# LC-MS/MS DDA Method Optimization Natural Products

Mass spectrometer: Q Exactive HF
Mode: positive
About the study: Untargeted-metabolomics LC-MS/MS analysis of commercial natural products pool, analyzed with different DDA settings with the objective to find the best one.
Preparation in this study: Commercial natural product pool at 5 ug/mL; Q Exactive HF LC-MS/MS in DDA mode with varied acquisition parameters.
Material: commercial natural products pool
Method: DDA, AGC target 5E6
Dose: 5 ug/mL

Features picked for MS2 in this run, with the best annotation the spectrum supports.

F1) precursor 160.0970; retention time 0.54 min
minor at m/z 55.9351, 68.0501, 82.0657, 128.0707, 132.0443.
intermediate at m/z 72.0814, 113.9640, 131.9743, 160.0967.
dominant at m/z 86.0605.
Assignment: C7H14NO3+; most likely C7H13NO3 as [M+H]+. No structure assigned. Estimated probability 0.97.
Peak formulas, by exact mass: m/z 160.0967 precursor; m/z 128.0707 C6H10NO2+ (loss of CH4O); m/z 86.0605 C4H8NO+ (loss of C3H6O2); m/z 82.0657 C5H8N+ (loss of C2H6O3); m/z 72.0814 C4H10N+ (loss of C3H4O3); m/z 68.0501 C4H6N+ (loss of C3H8O3)

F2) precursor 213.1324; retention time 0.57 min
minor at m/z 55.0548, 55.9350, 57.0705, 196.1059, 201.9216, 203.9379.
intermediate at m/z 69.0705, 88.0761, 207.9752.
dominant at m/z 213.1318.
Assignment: Ion formula C7H18N4NaO2+; adduct and structure open. This ion alone may not settle the call. Estimated probability 0.91.
Peak formulas, by exact mass: m/z 213.1318 precursor; m/z 196.1059 C7H15N3NaO2+ (loss of NH3); m/z 88.0761 C4H10NO+ (loss of C3H8N3NaO); m/z 69.0705 C5H9+ (loss of C2H9N4NaO2); m/z 57.0705 C4H9+ (loss of C3H9N4NaO2); m/z 55.0548 C4H7+ (loss of C3H11N4NaO2)

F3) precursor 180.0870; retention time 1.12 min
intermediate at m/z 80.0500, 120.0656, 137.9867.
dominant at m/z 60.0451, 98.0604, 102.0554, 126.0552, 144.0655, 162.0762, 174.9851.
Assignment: C6H14NO5+; most likely C6H13NO5 as [M+H]+. No structure assigned. Estimated probability 0.98.
Peak formulas, by exact mass: m/z 162.0762 C6H12NO4+ (loss of H2O); m/z 144.0655 C6H10NO3+ (loss of 2 H2O); m/z 126.0552 C6H8NO2+ (loss of 3 H2O); m/z 120.0656 C4H10NO3+ (loss of C2H4O2); m/z 102.0554 C4H8NO2+ (loss of C2H6O3); m/z 98.0604 C5H8NO+ (loss of CH6O4); m/z 80.0500 C5H6N+ (loss of CH8O5); m/z 60.0451 C2H6NO+ (loss of C4H8O4)
Possible structures for C6H13NO5 [M+H]+ (probability): 0.06 azepane-2,3,4,5,6-pentol, OC1CNC(O)C(O)C(O)C1O; 0.04 Nojirimycin, OCC1NC(O)C(O)C(O)C1O; 0.04 5-[(1S)-1,2-dihydroxyethyl]pyrrolidine-2,3,4-triol, OCC(O)C1NC(O)C(O)C1O; 0.86 other

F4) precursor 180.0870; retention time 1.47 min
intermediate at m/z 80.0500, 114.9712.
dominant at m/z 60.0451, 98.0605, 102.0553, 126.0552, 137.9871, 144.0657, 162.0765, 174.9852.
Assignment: C6H14NO5+; most likely C6H13NO5 as [M+H]+. No structure assigned. Estimated probability 0.98.
Peak formulas, by exact mass: m/z 162.0765 C6H12NO4+ (loss of H2O); m/z 144.0657 C6H10NO3+ (loss of 2 H2O); m/z 126.0552 C6H8NO2+ (loss of 3 H2O); m/z 102.0553 C4H8NO2+ (loss of C2H6O3); m/z 98.0605 C5H8NO+ (loss of CH6O4); m/z 80.0500 C5H6N+ (loss of CH8O5); m/z 60.0451 C2H6NO+ (loss of C4H8O4)
Possible structures for C6H13NO5 [M+H]+ (probability): 0.06 azepane-2,3,4,5,6-pentol, OC1CNC(O)C(O)C(O)C1O; 0.04 Nojirimycin, OCC1NC(O)C(O)C(O)C1O; 0.04 5-[(1S)-1,2-dihydroxyethyl]pyrrolidine-2,3,4-triol, OCC(O)C1NC(O)C(O)C1O; 0.86 other

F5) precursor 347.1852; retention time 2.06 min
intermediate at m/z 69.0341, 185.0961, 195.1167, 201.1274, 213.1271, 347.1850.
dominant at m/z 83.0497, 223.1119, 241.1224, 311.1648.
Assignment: Ion formula C20H27O5+; adduct and structure open. Estimated probability 1.00.
Peak formulas, by exact mass: m/z 347.1850 precursor; m/z 311.1648 C20H23O3+ (loss of 2 H2O); m/z 241.1224 C16H17O2+ (loss of C4H10O3); m/z 213.1271 C15H17O+ (loss of C5H10O4); m/z 201.1274 C14H17O+ (loss of C6H10O4); m/z 195.1167 C15H15+ (loss of C5H12O5); m/z 185.0961 C13H13O+ (loss of C7H14O4); m/z 83.0497 C5H7O+; m/z 69.0341 C4H5O+

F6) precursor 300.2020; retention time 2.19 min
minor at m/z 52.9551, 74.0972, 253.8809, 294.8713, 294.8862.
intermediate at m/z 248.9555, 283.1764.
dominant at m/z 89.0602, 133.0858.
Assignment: Best structure, with high confidence: Hexaethylene glycol, OCCOCCOCCOCCOCCOCCO (C12H26O7, [M+NH4]+). Class: Organooxygen compounds. Estimated probability 0.93.
Peak formulas, by exact mass: m/z 283.1764 C12H27O7+ (loss of NH3); m/z 133.0858 C6H13O3+ (*CCOCCOCCO); m/z 89.0602 C4H9O2+ (*CCOCCO)
Possible structures for C12H26O7 [M+NH4]+ (probability): 0.93 Hexaethylene glycol, OCCOCCOCCOCCOCCOCCO; 0.07 other

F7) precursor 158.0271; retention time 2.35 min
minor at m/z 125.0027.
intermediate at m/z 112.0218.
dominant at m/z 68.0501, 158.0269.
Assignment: C6H8NO2S+; most likely C6H7NO2S as [M+H]+. No structure assigned. Estimated probability 0.86.
Peak formulas, by exact mass: m/z 158.0269 precursor; m/z 112.0218 C5H6NS+ (loss of CH2O2); m/z 68.0501 C4H6N+ (loss of C2H2O2S)

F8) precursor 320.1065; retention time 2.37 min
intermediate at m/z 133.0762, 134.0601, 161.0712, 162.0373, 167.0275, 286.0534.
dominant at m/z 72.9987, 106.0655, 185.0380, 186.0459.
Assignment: C15H18N3O3S+; most likely C15H17N3O3S as [M+H]+. No structure assigned. Estimated probability 0.88.
Peak formulas, by exact mass: m/z 186.0459 C7H10N2O2S+•; m/z 185.0380 C7H9N2O2S+ (loss of C8H9NO); m/z 167.0275 C7H7N2OS+ (loss of C8H11NO2); m/z 162.0373 C9H8NS+ (loss of C6H10N2O3); m/z 161.0712 C9H9N2O+ (loss of C6H9NO2S); m/z 134.0601 C8H8NO+ (loss of C7H10N2O2S); m/z 133.0762 C8H9N2+ (loss of C7H9NO3S); m/z 106.0655 C7H8N+

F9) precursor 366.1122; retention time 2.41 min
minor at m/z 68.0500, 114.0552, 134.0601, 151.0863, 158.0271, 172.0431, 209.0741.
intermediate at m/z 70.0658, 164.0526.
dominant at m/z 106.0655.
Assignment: C16H20N3O5S+; most likely C16H19N3O5S as [M+H]+. No structure assigned. Class: Carboxylic acids and derivatives. Estimated probability 0.95.
Peak formulas, by exact mass: m/z 209.0741 C10H13N2OS+ (loss of C6H7NO4); m/z 172.0431 C7H10NO2S+ (loss of C9H10N2O3); m/z 164.0526 C9H10NS+; m/z 158.0271 C6H8NO2S+; m/z 151.0863 C8H11N2O+; m/z 134.0601 C8H8NO+; m/z 114.0552 C5H8NO2+; m/z 106.0655 C7H8N+; m/z 70.0658 C4H8N+; m/z 68.0500 C4H6N+
Possible structures for C16H19N3O5S [M+H]+ (probability): 0.24 CC1=C(C(=O)O)NC(C(NC(=O)C(N)c2ccccc2)C(=O)O)SC1; 0.04 CC1CSC2C(NC(=O)C(N)c3ccccc3)C(=O)N2C1(O)C(=O)O; 0.72 other

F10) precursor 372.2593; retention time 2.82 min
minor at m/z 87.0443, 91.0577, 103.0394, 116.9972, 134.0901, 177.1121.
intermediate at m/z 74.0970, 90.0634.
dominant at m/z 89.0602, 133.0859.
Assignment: C16H38NO8+; most likely C16H34O8 as [M+NH4]+. No structure assigned. Class: Organooxygen compounds. Estimated probability 0.93.
Peak formulas, by exact mass: m/z 177.1121 C8H17O4+ (loss of C8H21NO4); m/z 133.0859 C6H13O3+; m/z 103.0394 C4H7O3+; m/z 89.0602 C4H9O2+; m/z 87.0443 C4H7O2+
Possible structures for C16H34O8 [M+NH4]+ (probability): 0.19 CCOCCOCCOCCOCCOCCOCCOCCO; 0.09 CC(C)(C)OOCCOCCOCCOCCOCCOCCO (in silico); 0.72 other

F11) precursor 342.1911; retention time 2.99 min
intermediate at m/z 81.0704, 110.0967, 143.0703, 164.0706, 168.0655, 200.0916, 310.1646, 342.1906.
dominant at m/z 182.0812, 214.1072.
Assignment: Ion formula C17H28NO6+; adduct and structure open. Estimated probability 1.00.
Peak formulas, by exact mass: m/z 342.1906 precursor; m/z 310.1646 C16H24NO5+ (loss of CH4O); m/z 214.1072 C10H16NO4+ (loss of C7H12O2); m/z 200.0916 C9H14NO4+ (loss of C8H14O2); m/z 182.0812 C9H12NO3+ (loss of C8H16O3); m/z 168.0655 C8H10NO3+ (loss of C9H18O3); m/z 164.0706 C9H10NO2+ (loss of C8H18O4); m/z 143.0703 C7H11O3+ (loss of C10H17NO3); m/z 110.0967 C7H12N+; m/z 81.0704 C6H9+

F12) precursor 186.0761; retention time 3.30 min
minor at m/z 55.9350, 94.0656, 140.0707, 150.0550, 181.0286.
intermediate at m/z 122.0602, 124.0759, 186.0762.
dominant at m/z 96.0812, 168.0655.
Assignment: Ion formula C8H12NO4+; adduct and structure open. Estimated probability 1.00.
Peak formulas, by exact mass: m/z 186.0762 precursor; m/z 168.0655 C8H10NO3+ (loss of H2O); m/z 150.0550 C8H8NO2+ (loss of 2 H2O); m/z 140.0707 C7H10NO2+ (loss of CH2O2); m/z 124.0759 C7H10NO+ (loss of CH2O3); m/z 122.0602 C7H8NO+ (loss of CH2O2 + H2O); m/z 96.0812 C6H10N+ (loss of C2H2O4); m/z 94.0656 C6H8N+ (loss of C2H4O4)

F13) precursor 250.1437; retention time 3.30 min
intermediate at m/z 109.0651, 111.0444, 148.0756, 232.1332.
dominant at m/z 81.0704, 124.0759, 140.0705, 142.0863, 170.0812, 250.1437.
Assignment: Ion formula C14H20NO3+; adduct and structure open. Estimated probability 1.00.
Peak formulas, by exact mass: m/z 250.1437 precursor; m/z 232.1332 C14H18NO2+ (loss of H2O); m/z 170.0812 C8H12NO3+ (loss of C6H8); m/z 148.0756 C9H10NO+ (loss of C5H10O2); m/z 142.0863 C7H12NO2+ (loss of C7H8O); m/z 140.0705 C7H10NO2+ (loss of C7H10O); m/z 124.0759 C7H10NO+ (loss of C7H10O2); m/z 111.0444 C6H7O2+ (loss of C8H13NO); m/z 109.0651 C7H9O+ (loss of C7H11NO2); m/z 81.0704 C6H9+ (loss of C8H11NO3)

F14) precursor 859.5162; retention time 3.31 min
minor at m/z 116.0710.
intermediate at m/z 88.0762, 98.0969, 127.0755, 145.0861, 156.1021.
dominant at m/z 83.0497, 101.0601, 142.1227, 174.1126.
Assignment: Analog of Spiramycin (COC1C(O)CC(=O)OC(C)CC=CC=CC(OC2CCC(N(C)C)C(C)O2)C(C)CC(CC=O)C1OC1OC(C)C(OC2CC(C)(O)C(O)C(C)O2)C(N(C)C)C1O); mass difference +15.9949, +O. So [M+H]+ of C43H74N2O15. Most simply an extra oxygen (hydroxylated or oxidized form), position undetermined. The formula is firmer than the structure.
Peak formulas, by exact mass: m/z 174.1126 C8H16NO3+; m/z 156.1021 C8H14NO2+; m/z 145.0861 C7H13O3+; m/z 142.1227 C8H16NO+; m/z 127.0755 C7H11O2+; m/z 116.0710 C5H10NO2+; m/z 101.0601 C5H9O2+; m/z 98.0969 C6H12N+; m/z 88.0762 C4H10NO+; m/z 83.0497 C5H7O+

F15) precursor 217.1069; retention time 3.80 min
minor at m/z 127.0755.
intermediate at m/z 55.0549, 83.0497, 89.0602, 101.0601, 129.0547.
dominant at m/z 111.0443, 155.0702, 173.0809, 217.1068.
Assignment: Ion formula C10H17O5+; adduct and structure open. Estimated probability 0.99.
Peak formulas, by exact mass: m/z 217.1068 precursor; m/z 173.0809 C8H13O4+ (loss of C2H4O); m/z 155.0702 C8H11O3+ (loss of C2H6O2); m/z 129.0547 C6H9O3+ (loss of C4H8O2); m/z 127.0755 C7H11O2+ (loss of C3H6O3); m/z 111.0443 C6H7O2+ (loss of C4H10O3); m/z 101.0601 C5H9O2+ (loss of C5H8O3); m/z 89.0602 C4H9O2+ (loss of C6H8O3); m/z 83.0497 C5H7O+ (loss of C5H10O4); m/z 55.0549 C4H7+ (loss of C6H10O5)

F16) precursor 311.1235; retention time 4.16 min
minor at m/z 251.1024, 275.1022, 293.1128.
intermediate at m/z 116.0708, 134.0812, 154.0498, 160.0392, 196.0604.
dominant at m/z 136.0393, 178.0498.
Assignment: C14H19N2O6+; most likely C14H18N2O6 as [M+H]+. No structure assigned. Estimated probability 1.00.
Peak formulas, by exact mass: m/z 293.1128 C14H17N2O5+ (loss of H2O); m/z 275.1022 C14H15N2O4+ (loss of 2 H2O); m/z 251.1024 C12H15N2O4+ (loss of C2H4O2); m/z 196.0604 C9H10NO4+ (loss of C5H9NO2); m/z 178.0498 C9H8NO3+ (loss of C5H11NO3); m/z 160.0392 C9H6NO2+ (loss of C5H13NO4); m/z 154.0498 C7H8NO3+ (loss of C7H11NO3); m/z 136.0393 C7H6NO2+ (loss of C7H13NO4); m/z 134.0812 C5H12NO3+ (loss of C9H7NO3); m/z 116.0708 C5H10NO2+ (loss of C9H9NO4)
Possible structures for C14H18N2O6 [M+H]+ (probability): 0.14 COC(=O)C(NC(=O)c1cccc(NC(C)=O)c1O)C(C)O (in silico); 0.86 other

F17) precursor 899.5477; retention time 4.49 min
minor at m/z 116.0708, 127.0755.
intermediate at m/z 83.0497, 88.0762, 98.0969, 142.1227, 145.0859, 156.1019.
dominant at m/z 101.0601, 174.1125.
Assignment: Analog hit: Spiramycin | COC1C(O)CC(=O)OC(C)CC=CC=CC(OC2CCC(N(C)C)C(C)O2)C(C)CC(CC=O)C1OC1OC(C)C(OC2CC(C)(O)C(O)C(C)O2)C(N(C)C)C1O | [M+H]+ | delta +56.0262 | +C3H4O. That gives C46H78N2O15 ([M+H]+).
Peak formulas, by exact mass: m/z 174.1125 C8H16NO3+; m/z 156.1019 C8H14NO2+; m/z 145.0859 C7H13O3+; m/z 142.1227 C8H16NO+; m/z 127.0755 C7H11O2+; m/z 116.0708 C5H10NO2+; m/z 101.0601 C5H9O2+; m/z 98.0969 C6H12N+; m/z 88.0762 C4H10NO+; m/z 83.0497 C5H7O+

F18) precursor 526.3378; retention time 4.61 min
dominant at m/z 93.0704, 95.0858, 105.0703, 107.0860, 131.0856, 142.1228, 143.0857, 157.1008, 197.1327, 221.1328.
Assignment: Ion formula probably C28H48NO8+. Estimated probability 0.69.
Peak formulas, by exact mass: m/z 221.1328 C17H17+; m/z 197.1327 C15H17+; m/z 157.1008 C12H13+; m/z 143.0857 C11H11+; m/z 142.1228 C8H16NO+; m/z 131.0856 C10H11+; m/z 107.0860 C8H11+; m/z 105.0703 C8H9+; m/z 95.0858 C7H11+; m/z 93.0704 C7H9+

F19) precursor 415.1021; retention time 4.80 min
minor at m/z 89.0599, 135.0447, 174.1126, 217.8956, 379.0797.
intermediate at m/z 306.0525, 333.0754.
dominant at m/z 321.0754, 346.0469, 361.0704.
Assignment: Ion formula C21H19O9+; adduct and structure open. Class: Naphthacenes. Estimated probability 0.99.
Peak formulas, by exact mass: m/z 361.0704 C21H13O6+ (loss of 3 H2O); m/z 333.0754 C20H13O5+ (loss of CH6O4); m/z 321.0754 C19H13O5+ (loss of C2H6O4); m/z 306.0525 C18H10O5+•; m/z 135.0447 C8H7O2+; m/z 89.0599 C4H9O2+

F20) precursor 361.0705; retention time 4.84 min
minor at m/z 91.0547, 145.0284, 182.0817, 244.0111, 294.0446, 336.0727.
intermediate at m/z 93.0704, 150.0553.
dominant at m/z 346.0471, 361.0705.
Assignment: Ion formula C21H13O6+; adduct and structure open. May be an in-source fragment. Estimated probability 0.92.
Peak formulas, by exact mass: m/z 361.0705 precursor; m/z 145.0284 C9H5O2+

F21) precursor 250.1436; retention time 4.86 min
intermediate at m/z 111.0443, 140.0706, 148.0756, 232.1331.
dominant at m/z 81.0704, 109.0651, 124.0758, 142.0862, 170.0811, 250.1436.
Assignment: Ion formula C14H20NO3+; adduct and structure open. Estimated probability 1.00.
Peak formulas, by exact mass: m/z 250.1436 precursor; m/z 232.1331 C14H18NO2+ (loss of H2O); m/z 170.0811 C8H12NO3+ (loss of C6H8); m/z 148.0756 C9H10NO+ (loss of C5H10O2); m/z 142.0862 C7H12NO2+ (loss of C7H8O); m/z 140.0706 C7H10NO2+ (loss of C7H10O); m/z 124.0758 C7H10NO+ (loss of C7H10O2); m/z 111.0443 C6H7O2+ (loss of C8H13NO); m/z 109.0651 C7H9O+ (loss of C7H11NO2); m/z 81.0704 C6H9+ (loss of C8H11NO3)

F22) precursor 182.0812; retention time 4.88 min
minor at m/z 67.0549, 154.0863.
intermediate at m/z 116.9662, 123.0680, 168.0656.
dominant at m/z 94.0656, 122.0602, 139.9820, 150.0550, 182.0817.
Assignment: Ion formula C9H12NO3+; adduct and structure open. Estimated probability 0.99.
Peak formulas, by exact mass: m/z 182.0817 precursor; m/z 168.0656 C8H10NO3+ (loss of CH2); m/z 154.0863 C8H12NO2+ (loss of CO); m/z 150.0550 C8H8NO2+ (loss of CH4O); m/z 123.0680 C7H9NO+•; m/z 122.0602 C7H8NO+ (loss of C2H4O2); m/z 94.0656 C6H8N+ (loss of C3H4O3); m/z 67.0549 C5H7+ (loss of C4H5NO3)

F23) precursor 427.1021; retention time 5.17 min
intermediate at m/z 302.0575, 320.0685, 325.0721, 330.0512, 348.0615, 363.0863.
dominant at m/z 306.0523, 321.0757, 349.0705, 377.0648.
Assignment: C22H19O9+; most likely C22H18O9 as [M+H]+. No structure assigned. Estimated probability 0.98.
Peak formulas, by exact mass: m/z 377.0648 C21H13O7+ (loss of CH6O2); m/z 363.0863 C21H15O6+ (loss of CH2O2 + H2O); m/z 349.0705 C20H13O6+ (loss of C2H6O3); m/z 325.0721 C18H13O6+ (loss of C4H6O3); m/z 321.0757 C19H13O5+ (loss of C3H6O4); m/z 320.0685 C19H12O5+•; m/z 306.0523 C18H10O5+•; m/z 302.0575 C19H10O4+•

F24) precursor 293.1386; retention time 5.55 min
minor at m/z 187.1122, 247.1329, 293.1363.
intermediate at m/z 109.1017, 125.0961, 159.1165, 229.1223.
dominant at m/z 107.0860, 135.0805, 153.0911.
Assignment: C16H21O5+; most likely C16H20O5 as [M+H]+. No structure assigned. Estimated probability 0.89.
Peak formulas, by exact mass: m/z 293.1363 precursor; m/z 247.1329 C15H19O3+ (loss of CH2O2); m/z 229.1223 C15H17O2+ (loss of CH2O2 + H2O); m/z 187.1122 C13H15O+ (loss of C3H6O4); m/z 159.1165 C12H15+ (loss of C4H6O5); m/z 153.0911 C9H13O2+ (loss of C7H8O3); m/z 135.0805 C9H11O+ (loss of C7H10O4); m/z 125.0961 C8H13O+ (loss of C8H8O4); m/z 109.1017 C8H13+ (loss of C8H8O5); m/z 107.0860 C8H11+ (loss of C8H10O5)

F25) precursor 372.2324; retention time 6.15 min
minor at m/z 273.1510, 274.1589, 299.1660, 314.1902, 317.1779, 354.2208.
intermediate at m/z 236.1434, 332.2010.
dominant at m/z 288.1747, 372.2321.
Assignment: Ion formula C26H30NO+; adduct and structure open. Estimated probability 0.94.
Peak formulas, by exact mass: m/z 372.2321 precursor; m/z 332.2010 C23H26NO+ (loss of C3H4); m/z 314.1902 C23H24N+ (loss of C3H6O); m/z 288.1747 C21H22N+ (loss of C5H8O); m/z 274.1589 C20H20N+ (loss of C6H10O); m/z 236.1434 C17H18N+ (loss of C9H12O)

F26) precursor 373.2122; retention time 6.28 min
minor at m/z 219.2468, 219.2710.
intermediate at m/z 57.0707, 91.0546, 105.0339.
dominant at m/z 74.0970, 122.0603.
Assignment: Ion formula probably C21H29N2O4+. Estimated probability 0.60.
Peak formulas, by exact mass: m/z 122.0603 C7H8NO+; m/z 105.0339 C7H5O+; m/z 91.0546 C7H7+; m/z 74.0970 C4H12N+; m/z 57.0707 C4H9+

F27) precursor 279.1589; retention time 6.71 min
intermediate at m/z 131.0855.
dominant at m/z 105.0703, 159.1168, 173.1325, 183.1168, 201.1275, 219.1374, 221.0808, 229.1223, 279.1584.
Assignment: Ion formula C16H23O4+; adduct and structure open. Class: Prenol lipids. Estimated probability 1.00.
Peak formulas, by exact mass: m/z 279.1584 precursor; m/z 229.1223 C15H17O2+ (loss of CH6O2); m/z 221.0808 C12H13O4+ (loss of C4H10); m/z 219.1374 C14H19O2+ (loss of C2H4O2); m/z 201.1275 C14H17O+ (loss of C2H6O3); m/z 183.1168 C14H15+ (loss of C2H8O4); m/z 173.1325 C13H17+ (loss of C3H6O4); m/z 159.1168 C12H15+ (loss of C4H8O4); m/z 131.0855 C10H11+ (loss of C6H12O4); m/z 105.0703 C8H9+ (loss of C8H14O4)

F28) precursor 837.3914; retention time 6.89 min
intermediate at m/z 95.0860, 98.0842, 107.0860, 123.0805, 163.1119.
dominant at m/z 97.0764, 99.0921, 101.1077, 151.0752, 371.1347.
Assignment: C43H57N4O13+; most likely C43H56N4O13 as [M+H]+. No structure assigned. Class: Naphthofurans. Estimated probability 0.93.
Peak formulas, by exact mass: m/z 163.1119 C11H15O+; m/z 151.0752 C9H11O2+; m/z 123.0805 C8H11O+; m/z 107.0860 C8H11+; m/z 101.1077 C5H13N2+; m/z 99.0921 C5H11N2+; m/z 97.0764 C5H9N2+; m/z 95.0860 C7H11+

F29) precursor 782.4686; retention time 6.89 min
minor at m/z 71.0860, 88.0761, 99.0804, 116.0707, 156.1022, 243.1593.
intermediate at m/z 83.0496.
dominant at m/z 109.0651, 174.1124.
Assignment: Ion formula C41H68NO13+; adduct and structure open. Estimated probability 0.99.
Peak formulas, by exact mass: m/z 243.1593 C13H23O4+; m/z 174.1124 C8H16NO3+; m/z 109.0651 C7H9O+; m/z 99.0804 C6H11O+; m/z 83.0496 C5H7O+; m/z 71.0860 C5H11+

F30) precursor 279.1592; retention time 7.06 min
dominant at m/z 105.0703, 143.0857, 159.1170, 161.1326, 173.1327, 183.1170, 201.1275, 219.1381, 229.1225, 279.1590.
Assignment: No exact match. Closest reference: Burrodin, C=C1C(=O)OC2CC(C)C3C(O)CC(=O)C3(C)CC12 ([M+H]+ 265.1434), shifted by +14.0157 (+CH2). So [M+H]+ of C16H22O4. Likely change: one more CH2 (methylated form or homolog). The link is tentative.
Peak formulas, by exact mass: m/z 279.1590 precursor; m/z 229.1225 C15H17O2+ (loss of CH6O2); m/z 219.1381 C14H19O2+ (loss of C2H4O2); m/z 201.1275 C14H17O+ (loss of C2H6O3); m/z 183.1170 C14H15+ (loss of C2H8O4); m/z 173.1327 C13H17+ (loss of C3H6O4); m/z 161.1326 C12H17+ (loss of C4H6O4); m/z 159.1170 C12H15+ (loss of C4H8O4); m/z 143.0857 C11H11+ (loss of C5H12O4); m/z 105.0703 C8H9+ (loss of C8H14O4)

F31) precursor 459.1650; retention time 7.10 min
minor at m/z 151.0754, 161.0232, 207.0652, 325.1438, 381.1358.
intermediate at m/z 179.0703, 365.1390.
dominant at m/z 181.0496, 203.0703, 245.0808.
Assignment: Ion formula probably C24H27O9+. Estimated probability 0.86.
Peak formulas, by exact mass: m/z 365.1390 C22H21O5+ (loss of C2H6O4); m/z 325.1438 C20H21O4+ (loss of C4H6O5); m/z 245.0808 C14H13O4+; m/z 207.0652 C11H11O4+; m/z 203.0703 C12H11O3+; m/z 181.0496 C9H9O4+; m/z 179.0703 C10H11O3+; m/z 161.0232 C9H5O3+; m/z 151.0754 C9H11O2+

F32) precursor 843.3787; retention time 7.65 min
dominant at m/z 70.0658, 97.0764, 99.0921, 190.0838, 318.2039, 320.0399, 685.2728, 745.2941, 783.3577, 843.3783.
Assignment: C43H56N4NaO12+; most likely C43H56N4O12 as [M+Na]+. No structure assigned. Estimated probability 0.99.
Peak formulas, by exact mass: m/z 843.3783 precursor; m/z 783.3577 C41H52N4NaO10+ (loss of C2H4O2); m/z 745.2941 C38H46N2NaO12+ (loss of C5H10N2); m/z 320.0399 C14H10NO8+; m/z 318.2039 C17H29NNaO3+; m/z 190.0838 C9H13NNaO2+; m/z 99.0921 C5H11N2+; m/z 97.0764 C5H9N2+; m/z 70.0658 C4H8N+
Possible structures for C43H56N4O12 [M+Na]+ (probability): 0.30 COC1C=COC2(C)Oc3c(C)c(O)c4c(c3C2=O)C(=O)C(C=NN2CCN(C)CC2)=C(NC(=O)C(C)=CC=CC(C)C(O)C(C)C(O)C(C)C(OC(C)=O)C1C)C4=O; 0.04 COC1C=COC2(C)Oc3c(C)c(O)c4c(O)c(c(C=NN=CN5CCCC5)c(O)c4c3C2=O)NC(=O)C(C)=CC=CC(C)C(O)C(C)C(O)C(C)C(OC(C)=O)C1C; 0.04 COC1C=COC2(C)OC3C#CC(=O)c4c(O)c(c(C=NN5CCN(C)CC5)c(O)c4C3=C2O)NC(=O)C(C)=CC=CC(C)C(O)C(C)C(O)C(C)C(OC(C)=O)C1C; 0.62 other

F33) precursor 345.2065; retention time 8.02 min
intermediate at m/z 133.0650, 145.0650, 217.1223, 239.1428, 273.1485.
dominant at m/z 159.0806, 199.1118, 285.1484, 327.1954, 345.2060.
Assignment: Ion formula C21H29O4+; adduct and structure open. Estimated probability 1.00.
Peak formulas, by exact mass: m/z 345.2060 precursor; m/z 327.1954 C21H27O3+ (loss of H2O); m/z 285.1484 C18H21O3+ (loss of C3H8O); m/z 273.1485 C17H21O3+ (loss of C4H8O); m/z 239.1428 C17H19O+ (loss of C4H10O3); m/z 217.1223 C14H17O2+ (loss of C7H12O2); m/z 199.1118 C14H15O+ (loss of C7H14O3); m/z 159.0806 C11H11O+ (loss of C10H18O3); m/z 145.0650 C10H9O+; m/z 133.0650 C9H9O+

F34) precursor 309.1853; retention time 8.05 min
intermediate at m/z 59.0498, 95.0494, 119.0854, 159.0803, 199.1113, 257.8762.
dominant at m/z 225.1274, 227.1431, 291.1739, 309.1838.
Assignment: Ion formula C21H25O2+; adduct and structure open. Estimated probability 0.99.
Peak formulas, by exact mass: m/z 309.1838 precursor; m/z 291.1739 C21H23O+ (loss of H2O); m/z 227.1431 C16H19O+ (loss of C5H6O); m/z 225.1274 C16H17O+ (loss of C5H8O); m/z 199.1113 C14H15O+ (loss of C7H10O); m/z 159.0803 C11H11O+ (loss of C10H14O); m/z 119.0854 C9H11+ (loss of C12H14O2); m/z 95.0494 C6H7O+; m/z 59.0498 C3H7O+
Possible structures for C21H24O2 [M+H]+ (probability): 0.30 Gestrinone, C#CC1(O)CCC2C3=C(C=CC21CC)C1=C(CC3)CC(=O)CC1; 0.09 C#CC1(O)C(C)CC2C3CCC4=CC(=O)CCC4=C3C=CC21C; 0.08 CC#CC1(O)CCC2C3CCC4=CC(=O)CCC4=C3C=CC21C (in silico); 0.53 other

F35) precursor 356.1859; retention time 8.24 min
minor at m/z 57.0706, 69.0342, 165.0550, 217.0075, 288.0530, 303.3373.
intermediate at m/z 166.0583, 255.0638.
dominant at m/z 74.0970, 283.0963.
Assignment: Ion formula C21H26NO4+; adduct and structure open. Estimated probability 0.98.
Peak formulas, by exact mass: m/z 283.0963 C17H15O4+ (loss of C4H11N); m/z 165.0550 C9H9O3+ (loss of C12H17NO); m/z 74.0970 C4H12N+; m/z 69.0342 C4H5O+; m/z 57.0706 C4H9+

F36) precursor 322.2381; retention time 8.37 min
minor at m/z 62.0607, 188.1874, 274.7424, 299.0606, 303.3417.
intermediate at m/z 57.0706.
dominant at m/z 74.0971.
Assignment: Ion formula C19H32NO3+; adduct and structure open. Estimated probability 0.95.
Peak formulas, by exact mass: m/z 74.0971 C4H12N+; m/z 57.0706 C4H9+

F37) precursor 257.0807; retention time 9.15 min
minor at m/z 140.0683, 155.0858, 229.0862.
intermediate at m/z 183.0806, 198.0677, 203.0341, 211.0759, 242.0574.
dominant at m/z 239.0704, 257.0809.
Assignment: Ion formula C15H13O4+; adduct and structure open. Estimated probability 1.00.
Peak formulas, by exact mass: m/z 257.0809 precursor; m/z 242.0574 C14H10O4+•; m/z 239.0704 C15H11O3+ (loss of H2O); m/z 229.0862 C14H13O3+ (loss of CO); m/z 211.0759 C14H11O2+ (loss of CH2O2); m/z 203.0341 C11H7O4+ (loss of C4H6); m/z 198.0677 C13H10O2+•; m/z 183.0806 C13H11O+ (loss of C2H2O3); m/z 155.0858 C12H11+ (loss of C3H2O4)

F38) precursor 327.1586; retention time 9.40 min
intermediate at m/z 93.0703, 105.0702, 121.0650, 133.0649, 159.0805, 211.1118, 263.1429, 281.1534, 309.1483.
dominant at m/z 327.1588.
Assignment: Ion formula C20H23O4+; adduct and structure open. Estimated probability 1.00.
Peak formulas, by exact mass: m/z 327.1588 precursor; m/z 309.1483 C20H21O3+ (loss of H2O); m/z 281.1534 C19H21O2+ (loss of CH2O2); m/z 263.1429 C19H19O+ (loss of CH2O2 + H2O); m/z 211.1118 C15H15O+ (loss of C5H8O3); m/z 159.0805 C11H11O+ (loss of C9H12O3); m/z 133.0649 C9H9O+ (loss of C11H14O3); m/z 121.0650 C8H9O+; m/z 105.0702 C8H9+; m/z 93.0703 C7H9+
